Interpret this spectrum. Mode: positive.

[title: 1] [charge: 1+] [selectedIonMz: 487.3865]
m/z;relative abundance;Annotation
43.0535;5;C3H7+
71.0844;5;C5H11+
72.0436;6;C3H6NO+
83.0861;7;C6H11+
106.0645;6;C7H8N+
109.1008;7;C8H13+
111.1160;6;C8H15+
130.0647;10;C9H8N+
136.0751;7;C8H10NO+
137.1316;5;C10H17+
148.0755;100;C9H10NO+
158.0596;33;C10H8NO+
165.0991;7;
167.1768;6;
193.0970;5;C10H13N2O2+
277.2875;8;C20H37+
295.3003;12;C20H39O+ loss of C10H12N2O2
312.3251;12;C20H42NO+ loss of C10H9NO2
324.3303;6;
366.3369;98;C23H44NO2+ loss of C7H7NO
367.3375;8;
459.3942;14;C29H51N2O2+ loss of CO
469.3795;11;C30H49N2O2+ loss of H2O
Result: C30H51N2O3+; most likely C30H50N2O3 as [M+H]+. No structure assigned. (p = 0.94). Elutes at 6.3 min.
Ranked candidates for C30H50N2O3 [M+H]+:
CCCCCCCCCCCCCCCCCCCC(=O)NCCC(=O)c1ccccc1NC=O (in silico), p=0.11
not listed, p=0.89

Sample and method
Sample origin: Thapsia garganica
Preparation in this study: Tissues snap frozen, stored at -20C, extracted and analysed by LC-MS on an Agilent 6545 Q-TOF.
Study: Thapsia Chemical Defense
